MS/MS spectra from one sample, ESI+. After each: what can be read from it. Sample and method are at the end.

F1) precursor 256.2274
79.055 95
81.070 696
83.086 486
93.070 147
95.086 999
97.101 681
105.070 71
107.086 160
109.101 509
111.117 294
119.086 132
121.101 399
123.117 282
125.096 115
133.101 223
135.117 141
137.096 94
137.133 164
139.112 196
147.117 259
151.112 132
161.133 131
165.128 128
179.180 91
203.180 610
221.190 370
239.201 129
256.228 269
Ion formula C15H30NO2+; adduct and structure open. Confidence 0.99. Eluted at 611 s.
Fragment ions: 79.055 C6H7+ loss of C9H23NO2; 81.070 C6H9+ loss of C9H21NO2; 83.086 C6H11+ loss of C9H19NO2; 93.070 C7H9+ loss of C8H21NO2; 95.086 C7H11+ loss of C8H19NO2; 97.101 C7H13+ loss of C8H17NO2; 105.070 C8H9+ loss of C7H21NO2; 107.086 C8H11+ loss of C7H19NO2; 109.101 C8H13+ loss of C7H17NO2; 111.117 C8H15+ loss of C7H15NO2; 119.086 C9H11+ loss of C6H19NO2; 121.101 C9H13+ loss of C6H17NO2; 123.117 C9H15+ loss of C6H15NO2; 125.096 C8H13O+ loss of C7H17NO; 133.101 C10H13+ loss of C5H17NO2; 135.117 C10H15+ loss of C5H15NO2; 137.096 C9H13O+ loss of C6H17NO; 137.133 C10H17+ loss of C5H13NO2; 139.112 C9H15O+ loss of C6H15NO; 161.133 C12H17+ loss of C3H13NO2; 179.180 C13H23+ loss of C2H7NO2; 203.180 C15H23+ loss of 2 H2O + NH3; 221.190 C15H25O+ loss of H2O + NH3; 239.201 C15H27O2+ loss of NH3; 256.228 precursor

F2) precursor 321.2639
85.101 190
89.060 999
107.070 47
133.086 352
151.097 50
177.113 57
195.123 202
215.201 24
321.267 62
Likely formula C17H36O5 ([M+H]+, ion C17H37O5+). Class: Organooxygen compounds. Confidence 1.00. Eluted at 607 s.
Structure candidates for C17H36O5 [M+H]+, most likely first: 2-[2-[2-(2-nonoxyethoxy)ethoxy]ethoxy]ethanol, CCCCCCCCCOCCOCCOCCOCCO 0.49; 2-[2-[2-[2-(7-methyloctoxy)ethoxy]ethoxy]ethoxy]ethanol, CC(C)CCCCCCOCCOCCOCCOCCO 0.04; 2-[2-[2-[2-(2-methyloctoxy)ethoxy]ethoxy]ethoxy]ethanol, CCCCCCC(C)COCCOCCOCCOCCO 0.04; 2-[2-[2-[2-(3-methyloctoxy)ethoxy]ethoxy]ethoxy]ethanol, CCCCCC(C)CCOCCOCCOCCOCCO 0.04; 2-[2-[2-[2-(6-methyloctoxy)ethoxy]ethoxy]ethoxy]ethanol, CCC(C)CCCCCOCCOCCOCCOCCO 0.03; not listed 0.36
Fragment ions: 85.101 C6H13+; 107.070 C4H11O3+; 151.097 C6H15O4+ loss of C11H22O; 195.123 C8H19O5+ loss of C9H18; 321.267 precursor

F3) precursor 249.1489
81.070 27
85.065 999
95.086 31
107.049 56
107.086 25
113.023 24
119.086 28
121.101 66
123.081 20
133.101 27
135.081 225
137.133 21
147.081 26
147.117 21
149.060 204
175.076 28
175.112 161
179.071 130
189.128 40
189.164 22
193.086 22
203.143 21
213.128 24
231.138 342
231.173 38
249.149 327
Ion formula C15H21O3+; adduct and structure open. Confidence 1.00. Eluted at 590 s.
Fragment ions: 85.065 C5H9O+ loss of C10H12O2; 107.049 C7H7O+ loss of C8H14O2; 121.101 C9H13+ loss of C6H8O3; 135.081 C9H11O+ loss of C6H10O2; 149.060 C9H9O2+ loss of C6H12O; 175.112 C12H15O+ loss of C3H6O2; 179.071 C10H11O3+ loss of C5H10; 231.138 C15H19O2+ loss of H2O; 249.149 precursor

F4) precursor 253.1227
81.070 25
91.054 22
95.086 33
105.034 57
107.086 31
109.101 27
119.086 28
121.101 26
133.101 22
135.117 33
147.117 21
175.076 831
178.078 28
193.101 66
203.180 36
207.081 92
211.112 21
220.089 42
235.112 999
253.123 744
Likely formula C17H16O2 ([M+H]+, ion C17H17O2+). Confidence 0.98. Eluted at 592 s.
Fragment ions: 105.034 C7H5O+ loss of C10H12O; 175.076 C11H11O2+ loss of C6H6; 193.101 C15H13+ loss of C2H4O2; 207.081 C15H11O+ loss of C2H6O; 235.112 C17H15O+ loss of H2O; 253.123 precursor

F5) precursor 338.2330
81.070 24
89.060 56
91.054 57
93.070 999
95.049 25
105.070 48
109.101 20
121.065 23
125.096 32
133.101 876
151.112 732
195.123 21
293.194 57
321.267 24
Likely formula C19H28O4 ([M+NH4]+, ion C19H32NO4+). Confidence 0.93. Eluted at 613 s.
Fragment ions: 91.054 C7H7+; 93.070 C7H9+; 105.070 C8H9+; 133.101 C10H13+; 151.112 C10H15O+ loss of C9H17NO3

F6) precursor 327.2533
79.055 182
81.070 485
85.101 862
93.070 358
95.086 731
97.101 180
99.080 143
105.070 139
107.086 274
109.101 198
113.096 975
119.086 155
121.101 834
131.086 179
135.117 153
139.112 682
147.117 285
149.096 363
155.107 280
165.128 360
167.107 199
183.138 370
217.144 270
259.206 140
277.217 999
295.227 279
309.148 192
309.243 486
Ion formula C19H35O4+; adduct and structure open. Class: Fatty Acyls. Confidence 1.00. Eluted at 610 s.
Fragment ions: 79.055 C6H7+; 81.070 C6H9+; 85.101 C6H13+; 93.070 C7H9+; 95.086 C7H11+; 97.101 C7H13+; 99.080 C6H11O+; 105.070 C8H9+; 107.086 C8H11+; 109.101 C8H13+; 113.096 C7H13O+; 119.086 C9H11+; 121.101 C9H13+; 131.086 C10H11+ loss of C9H24O4; 135.117 C10H15+ loss of C9H20O4; 139.112 C9H15O+ loss of C10H20O3; 147.117 C11H15+ loss of C8H20O4; 149.096 C10H13O+ loss of C9H22O3; 155.107 C9H15O2+ loss of C10H20O2; 165.128 C11H17O+ loss of C8H18O3; 167.107 C10H15O2+ loss of C9H20O2; 183.138 C11H19O2+ loss of C8H16O2; 217.144 C11H21O4+ loss of C8H14; 259.206 C18H27O+ loss of CH8O3; 277.217 C18H29O2+ loss of CH6O2; 295.227 C18H31O3+ loss of CH4O; 309.243 C19H33O3+ loss of H2O

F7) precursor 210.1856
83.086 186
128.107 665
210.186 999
Likely formula C13H23NO ([M+H]+, ion C13H24NO+). Confidence 0.91. Eluted at 592 s.
Fragment ions: 83.086 C6H11+ loss of C7H13NO; 128.107 C7H14NO+ loss of C6H10; 210.186 precursor

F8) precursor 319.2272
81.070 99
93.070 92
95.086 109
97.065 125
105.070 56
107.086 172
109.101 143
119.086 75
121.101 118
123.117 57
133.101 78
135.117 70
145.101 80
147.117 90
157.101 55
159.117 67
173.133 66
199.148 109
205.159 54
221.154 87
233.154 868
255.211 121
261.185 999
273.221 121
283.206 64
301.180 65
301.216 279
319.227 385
Ion formula C20H31O3+; adduct and structure open. Confidence 1.00. Eluted at 598 s.
Fragment ions: 81.070 C6H9+; 93.070 C7H9+; 95.086 C7H11+; 97.065 C6H9O+; 105.070 C8H9+; 107.086 C8H11+; 109.101 C8H13+; 119.086 C9H11+; 121.101 C9H13+ loss of C11H18O3; 123.117 C9H15+ loss of C11H16O3; 133.101 C10H13+ loss of C10H18O3; 135.117 C10H15+ loss of C10H16O3; 145.101 C11H13+ loss of C9H18O3; 147.117 C11H15+ loss of C9H16O3; 157.101 C12H13+ loss of C8H18O3; 159.117 C12H15+ loss of C8H16O3; 173.133 C13H17+ loss of C7H14O3; 199.148 C15H19+ loss of C5H12O3; 205.159 C14H21O+ loss of C6H10O2; 221.154 C14H21O2+ loss of C6H10O; 233.154 C15H21O2+ loss of C5H10O; 255.211 C19H27+ loss of CH2O2 + H2O; 261.185 C17H25O2+ loss of C3H6O; 273.221 C19H29O+ loss of CH2O2; 283.206 C20H27O+ loss of 2 H2O; 301.216 C20H29O2+ loss of H2O; 319.227 precursor

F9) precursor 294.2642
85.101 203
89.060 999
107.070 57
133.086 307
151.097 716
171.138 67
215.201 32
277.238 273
Likely formula C15H32O4 ([M+NH4]+, ion C15H36NO4+). Class: Organooxygen compounds. Confidence 0.99. Eluted at 606 s.
Structure candidates for C15H32O4 [M+NH4]+, most likely first: 2-[2-(2-nonoxyethoxy)ethoxy]ethanol, CCCCCCCCCOCCOCCOCCO 0.45; 2-[2-[2-(7-methyloctoxy)ethoxy]ethoxy]ethanol, CC(C)CCCCCCOCCOCCOCCO 0.04; not listed 0.51
Fragment ions: 85.101 C6H13+; 107.070 C4H11O3+ loss of C11H25NO; 151.097 C6H15O4+ loss of C9H21N; 277.238 C15H33O4+ loss of NH3

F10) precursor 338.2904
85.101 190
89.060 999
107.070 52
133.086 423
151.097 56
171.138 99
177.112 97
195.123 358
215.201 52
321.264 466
Likely formula C17H36O5 ([M+NH4]+, ion C17H40NO5+). Class: Organooxygen compounds. Confidence 1.00. Eluted at 607 s.
Structure candidates for C17H36O5 [M+NH4]+, most likely first: 2-[2-[2-(2-nonoxyethoxy)ethoxy]ethoxy]ethanol, CCCCCCCCCOCCOCCOCCOCCO 0.34; 2-[2-[2-[2-(7-methyloctoxy)ethoxy]ethoxy]ethoxy]ethanol, CC(C)CCCCCCOCCOCCOCCOCCO 0.06; not listed 0.60
Fragment ions: 85.101 C6H13+; 107.070 C4H11O3+; 151.097 C6H15O4+ loss of C11H25NO; 171.138 C10H19O2+ loss of C7H21NO3; 195.123 C8H19O5+ loss of C9H21N; 321.264 C17H37O5+ loss of NH3

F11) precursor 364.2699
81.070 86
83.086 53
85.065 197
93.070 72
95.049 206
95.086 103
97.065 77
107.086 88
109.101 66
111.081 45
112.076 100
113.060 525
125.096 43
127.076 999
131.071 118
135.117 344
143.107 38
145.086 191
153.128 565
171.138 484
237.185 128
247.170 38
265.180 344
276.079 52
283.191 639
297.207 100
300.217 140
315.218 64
Likely formula C18H34O6 ([M+NH4]+, ion C18H38NO6+). Confidence 0.98. Eluted at 593 s.
Fragment ions: 81.070 C6H9+; 83.086 C6H11+; 85.065 C5H9O+; 93.070 C7H9+; 95.049 C6H7O+; 95.086 C7H11+; 97.065 C6H9O+; 107.086 C8H11+; 109.101 C8H13+; 111.081 C7H11O+; 113.060 C6H9O2+; 125.096 C8H13O+; 127.076 C7H11O2+; 131.071 C6H11O3+; 135.117 C10H15+; 145.086 C7H13O3+; 153.128 C10H17O+; 171.138 C10H19O2+ loss of C8H19NO4; 237.185 C15H25O2+ loss of C3H13NO4; 265.180 C16H25O3+ loss of C2H13NO3; 283.191 C16H27O4+ loss of C2H11NO2; 297.207 C17H29O4+ loss of CH9NO2; 300.217 C16H30NO4+ loss of C2H8O2

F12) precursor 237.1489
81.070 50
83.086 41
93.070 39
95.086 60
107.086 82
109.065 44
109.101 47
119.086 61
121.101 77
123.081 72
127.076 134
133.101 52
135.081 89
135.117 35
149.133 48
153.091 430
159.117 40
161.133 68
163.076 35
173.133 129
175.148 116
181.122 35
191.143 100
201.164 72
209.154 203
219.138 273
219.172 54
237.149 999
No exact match. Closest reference: Terrecyclic Acid, C=C1C(=O)CC2C3CCC(C(=O)O)C12CC3(C)C ([M+H]+ 249.1485), shifted by -12.0000 (-C). (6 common, 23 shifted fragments) Likely C14H20O3, observed as [M+H]+. The scaffold is a hypothesis. Eluted at 602 s.
Fragment ions: 81.070 C6H9+ loss of C8H12O3; 83.086 C6H11+ loss of C8H10O3; 93.070 C7H9+ loss of C7H12O3; 95.086 C7H11+ loss of C7H10O3; 107.086 C8H11+ loss of C6H10O3; 109.065 C7H9O+ loss of C7H12O2; 109.101 C8H13+ loss of C6H8O3; 119.086 C9H11+ loss of C5H10O3; 121.101 C9H13+ loss of C5H8O3; 123.081 C8H11O+ loss of C6H10O2; 133.101 C10H13+ loss of C4H8O3; 135.081 C9H11O+ loss of C5H10O2; 135.117 C10H15+ loss of C4H6O3; 149.133 C11H17+ loss of C3H4O3; 153.091 C9H13O2+ loss of C5H8O; 159.117 C12H15+ loss of C2H6O3; 161.133 C12H17+ loss of C2H4O3; 163.076 C10H11O2+ loss of C4H10O; 173.133 C13H17+ loss of CH2O2 + H2O; 175.148 C13H19+ loss of CH2O3; 191.143 C13H19O+ loss of CH2O2; 209.154 C13H21O2+ loss of CO; 219.138 C14H19O2+ loss of H2O; 237.149 precursor

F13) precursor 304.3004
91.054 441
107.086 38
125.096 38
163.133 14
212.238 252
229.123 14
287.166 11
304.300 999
[M]+ of C21H38N: Benzododecinium, CCCCCCCCCCCC[N+](C)(C)Cc1ccccc1, or an isomer much like it. Class: Benzene and substituted derivatives. Confidence 0.96. Eluted at 591 s.
Structure candidates for C21H38N [M]+, most likely first: Benzododecinium, CCCCCCCCCCCC[N+](C)(C)Cc1ccccc1 0.96; not listed 0.04
Fragment ions: 91.054 C7H7+; 107.086 C8H11+ loss of C13H27N; 212.238 C14H30N+ loss of C7H8; 304.300 precursor

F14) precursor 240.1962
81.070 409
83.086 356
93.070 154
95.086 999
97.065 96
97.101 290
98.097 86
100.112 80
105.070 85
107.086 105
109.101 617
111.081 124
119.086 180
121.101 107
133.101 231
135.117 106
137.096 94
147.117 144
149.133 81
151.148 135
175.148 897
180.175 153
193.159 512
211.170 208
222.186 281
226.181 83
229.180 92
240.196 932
Ion formula C14H26NO2+; adduct and structure open. Confidence 1.00. Eluted at 590 s.
Fragment ions: 81.070 C6H9+ loss of C8H17NO2; 83.086 C6H11+ loss of C8H15NO2; 93.070 C7H9+ loss of C7H17NO2; 95.086 C7H11+ loss of C7H15NO2; 97.065 C6H9O+ loss of C8H17NO; 97.101 C7H13+ loss of C7H13NO2; 98.097 C6H12N+ loss of C8H14O2; 100.112 C6H14N+ loss of C8H12O2; 105.070 C8H9+ loss of C6H17NO2; 107.086 C8H11+ loss of C6H15NO2; 109.101 C8H13+ loss of C6H13NO2; 111.081 C7H11O+ loss of C7H15NO; 119.086 C9H11+ loss of C5H15NO2; 121.101 C9H13+ loss of C5H13NO2; 135.117 C10H15+ loss of C4H11NO2; 137.096 C9H13O+ loss of C5H13NO; 147.117 C11H15+ loss of C3H11NO2; 149.133 C11H17+ loss of C3H9NO2; 151.148 C11H19+ loss of C3H7NO2; 175.148 C13H19+ loss of CH7NO2; 180.175 C12H22N+ loss of C2H4O2; 193.159 C13H21O+ loss of CH5NO; 211.170 C13H23O2+ loss of CH3N; 222.186 C14H24NO+ loss of H2O; 226.181 C13H24NO2+ loss of CH2; 240.196 precursor

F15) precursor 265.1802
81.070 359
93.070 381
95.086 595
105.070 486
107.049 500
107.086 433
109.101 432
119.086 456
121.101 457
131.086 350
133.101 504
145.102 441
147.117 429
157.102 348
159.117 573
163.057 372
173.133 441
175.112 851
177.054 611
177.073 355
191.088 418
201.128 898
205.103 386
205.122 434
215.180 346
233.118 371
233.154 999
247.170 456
Ion formula C16H25O3+; adduct and structure open. Confidence 1.00. Co-elutes with F11, which gives this ion as a fragment: possibly formed in the source. Eluted at 595 s.
Fragment ions: 81.070 C6H9+ loss of C10H16O3; 93.070 C7H9+ loss of C9H16O3; 95.086 C7H11+ loss of C9H14O3; 105.070 C8H9+ loss of C8H16O3; 107.049 C7H7O+ loss of C9H18O2; 107.086 C8H11+ loss of C8H14O3; 109.101 C8H13+ loss of C8H12O3; 119.086 C9H11+ loss of C7H14O3; 121.101 C9H13+ loss of C7H12O3; 131.086 C10H11+ loss of C6H14O3; 133.101 C10H13+ loss of C6H12O3; 145.102 C11H13+ loss of C5H12O3; 147.117 C11H15+ loss of C5H10O3; 159.117 C12H15+ loss of C4H10O3; 173.133 C13H17+ loss of C3H8O3; 175.112 C12H15O+ loss of C4H10O2; 201.128 C14H17O+ loss of C2H8O2; 205.122 C13H17O2+ loss of C3H8O; 233.154 C15H21O2+ loss of CH4O; 247.170 C16H23O2+ loss of H2O

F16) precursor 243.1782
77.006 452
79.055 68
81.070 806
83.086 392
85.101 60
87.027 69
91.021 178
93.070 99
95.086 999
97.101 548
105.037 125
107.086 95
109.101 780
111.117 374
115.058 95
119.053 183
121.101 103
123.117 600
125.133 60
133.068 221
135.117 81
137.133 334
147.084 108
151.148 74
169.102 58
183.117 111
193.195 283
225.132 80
Not annotated. Eluted at 601 s.

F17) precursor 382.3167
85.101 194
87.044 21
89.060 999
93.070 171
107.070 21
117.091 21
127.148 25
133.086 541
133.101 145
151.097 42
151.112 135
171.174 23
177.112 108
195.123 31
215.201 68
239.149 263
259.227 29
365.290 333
Likely formula C19H40O6 ([M+NH4]+, ion C19H44NO6+). Class: Organooxygen compounds. Confidence 0.98. Eluted at 607 s.
Structure candidates for C19H40O6 [M+NH4]+, most likely first: 3,6,9,12,15-Pentaoxatetracosan-1-ol, CCCCCCCCCOCCOCCOCCOCCOCCO 0.30; CC(C)CCCCCCOCCOCCOCCOCCOCCO 0.05; CCCCCC(C)CCOCCOCCOCCOCCOCCO 0.03; not listed 0.62
Fragment ions: 85.101 C6H13+; 89.060 C4H9O2+; 93.070 C7H9+; 133.086 C6H13O3+; 133.101 C10H13+; 151.097 C6H15O4+; 151.112 C10H15O+; 177.112 C8H17O4+; 239.149 C10H23O6+ loss of C9H21N; 365.290 C19H41O6+ loss of NH3

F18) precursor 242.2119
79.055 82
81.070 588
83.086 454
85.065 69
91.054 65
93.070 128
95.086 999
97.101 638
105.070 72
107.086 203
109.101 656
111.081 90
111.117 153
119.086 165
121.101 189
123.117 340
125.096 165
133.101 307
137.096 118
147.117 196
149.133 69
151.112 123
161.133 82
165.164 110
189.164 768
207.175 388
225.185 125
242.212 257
Ion formula C14H28NO2+; adduct and structure open. Confidence 1.00. Eluted at 591 s.
Fragment ions: 79.055 C6H7+ loss of C8H21NO2; 81.070 C6H9+ loss of C8H19NO2; 83.086 C6H11+ loss of C8H17NO2; 85.065 C5H9O+ loss of C9H19NO; 91.054 C7H7+ loss of C7H21NO2; 93.070 C7H9+ loss of C7H19NO2; 95.086 C7H11+ loss of C7H17NO2; 97.101 C7H13+ loss of C7H15NO2; 105.070 C8H9+ loss of C6H19NO2; 107.086 C8H11+ loss of C6H17NO2; 109.101 C8H13+ loss of C6H15NO2; 111.081 C7H11O+ loss of C7H17NO; 111.117 C8H15+ loss of C6H13NO2; 119.086 C9H11+ loss of C5H17NO2; 121.101 C9H13+ loss of C5H15NO2; 123.117 C9H15+ loss of C5H13NO2; 125.096 C8H13O+ loss of C6H15NO; 133.101 C10H13+ loss of C4H15NO2; 147.117 C11H15+ loss of C3H13NO2; 149.133 C11H17+ loss of C3H11NO2; 161.133 C12H17+ loss of C2H11NO2; 165.164 C12H21+ loss of C2H7NO2; 189.164 C14H21+ loss of 2 H2O + NH3; 207.175 C14H23O+ loss of H2O + NH3; 225.185 C14H25O2+ loss of NH3; 242.212 precursor

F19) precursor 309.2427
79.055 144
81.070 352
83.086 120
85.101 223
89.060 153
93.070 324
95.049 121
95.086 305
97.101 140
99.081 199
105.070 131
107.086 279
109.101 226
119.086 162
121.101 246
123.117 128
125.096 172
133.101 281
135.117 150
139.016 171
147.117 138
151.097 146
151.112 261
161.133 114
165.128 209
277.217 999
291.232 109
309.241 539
No confident match or formula. Eluted at 610 s.

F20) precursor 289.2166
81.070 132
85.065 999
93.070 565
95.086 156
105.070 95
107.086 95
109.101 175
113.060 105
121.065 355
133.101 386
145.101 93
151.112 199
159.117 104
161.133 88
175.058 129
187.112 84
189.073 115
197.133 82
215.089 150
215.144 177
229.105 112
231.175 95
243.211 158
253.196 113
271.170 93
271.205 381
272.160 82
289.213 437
Ion formula C19H29O2+; adduct and structure open. Confidence 1.00. Eluted at 615 s.
Fragment ions: 81.070 C6H9+; 85.065 C5H9O+; 93.070 C7H9+ loss of C12H20O2; 95.086 C7H11+ loss of C12H18O2; 105.070 C8H9+ loss of C11H20O2; 107.086 C8H11+ loss of C11H18O2; 109.101 C8H13+ loss of C11H16O2; 113.060 C6H9O2+ loss of C13H20; 121.065 C8H9O+ loss of C11H20O; 133.101 C10H13+ loss of C9H16O2; 145.101 C11H13+ loss of C8H16O2; 151.112 C10H15O+ loss of C9H14O; 159.117 C12H15+ loss of C7H14O2; 161.133 C12H17+ loss of C7H12O2; 187.112 C13H15O+ loss of C6H14O; 215.144 C15H19O+ loss of C4H10O; 231.175 C16H23O+ loss of C3H6O; 243.211 C18H27+ loss of CH2O2; 253.196 C19H25+ loss of 2 H2O; 271.205 C19H27O+ loss of H2O

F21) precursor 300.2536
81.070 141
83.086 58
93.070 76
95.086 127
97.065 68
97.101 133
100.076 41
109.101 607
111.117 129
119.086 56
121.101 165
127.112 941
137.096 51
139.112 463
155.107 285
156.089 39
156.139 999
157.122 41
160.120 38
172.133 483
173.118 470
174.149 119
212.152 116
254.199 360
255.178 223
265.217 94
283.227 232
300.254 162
Ion formula C17H34NO3+; adduct and structure open. Confidence 0.99. Eluted at 606 s.
Fragment ions: 81.070 C6H9+; 83.086 C6H11+; 93.070 C7H9+; 95.086 C7H11+; 97.065 C6H9O+; 97.101 C7H13+; 100.076 C5H10NO+; 109.101 C8H13+ loss of C9H21NO3; 111.117 C8H15+ loss of C9H19NO3; 119.086 C9H11+ loss of C8H23NO3; 121.101 C9H13+ loss of C8H21NO3; 127.112 C8H15O+ loss of C9H19NO2; 137.096 C9H13O+ loss of C8H21NO2; 139.112 C9H15O+ loss of C8H19NO2; 155.107 C9H15O2+ loss of C8H19NO; 156.139 C9H18NO+ loss of C8H16O2; 157.122 C9H17O2+ loss of C8H17NO; 172.133 C9H18NO2+ loss of C8H16O; 173.118 C9H17O3+ loss of C8H17N; 174.149 C9H20NO2+ loss of C8H14O; 265.217 C17H29O2+ loss of H2O + NH3; 283.227 C17H31O3+ loss of NH3; 300.254 precursor

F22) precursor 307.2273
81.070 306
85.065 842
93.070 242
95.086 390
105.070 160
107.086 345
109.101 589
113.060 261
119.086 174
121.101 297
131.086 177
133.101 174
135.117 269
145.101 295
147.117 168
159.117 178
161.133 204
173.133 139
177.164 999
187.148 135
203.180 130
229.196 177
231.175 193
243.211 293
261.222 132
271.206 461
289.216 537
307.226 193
Ion formula C19H31O3+; adduct and structure open. Confidence 1.00. Eluted at 614 s.
Fragment ions: 81.070 C6H9+; 85.065 C5H9O+; 93.070 C7H9+; 95.086 C7H11+; 105.070 C8H9+; 107.086 C8H11+; 109.101 C8H13+ loss of C11H18O3; 113.060 C6H9O2+ loss of C13H22O; 119.086 C9H11+ loss of C10H20O3; 121.101 C9H13+ loss of C10H18O3; 131.086 C10H11+ loss of C9H20O3; 133.101 C10H13+ loss of C9H18O3; 135.117 C10H15+ loss of C9H16O3; 145.101 C11H13+ loss of C8H18O3; 147.117 C11H15+ loss of C8H16O3; 159.117 C12H15+ loss of C7H16O3; 161.133 C12H17+ loss of C7H14O3; 173.133 C13H17+ loss of C6H14O3; 177.164 C13H21+ loss of C6H10O3; 187.148 C14H19+ loss of C5H12O3; 203.180 C15H23+ loss of C4H8O3; 229.196 C17H25+ loss of C2H6O3; 231.175 C16H23O+ loss of C3H8O2; 243.211 C18H27+ loss of CH2O2 + H2O; 261.222 C18H29O+ loss of CH2O2; 271.206 C19H27O+ loss of 2 H2O; 289.216 C19H29O2+ loss of H2O; 307.226 precursor

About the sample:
Source given for the study: environmental samples
Instrument: Q Exactive
Study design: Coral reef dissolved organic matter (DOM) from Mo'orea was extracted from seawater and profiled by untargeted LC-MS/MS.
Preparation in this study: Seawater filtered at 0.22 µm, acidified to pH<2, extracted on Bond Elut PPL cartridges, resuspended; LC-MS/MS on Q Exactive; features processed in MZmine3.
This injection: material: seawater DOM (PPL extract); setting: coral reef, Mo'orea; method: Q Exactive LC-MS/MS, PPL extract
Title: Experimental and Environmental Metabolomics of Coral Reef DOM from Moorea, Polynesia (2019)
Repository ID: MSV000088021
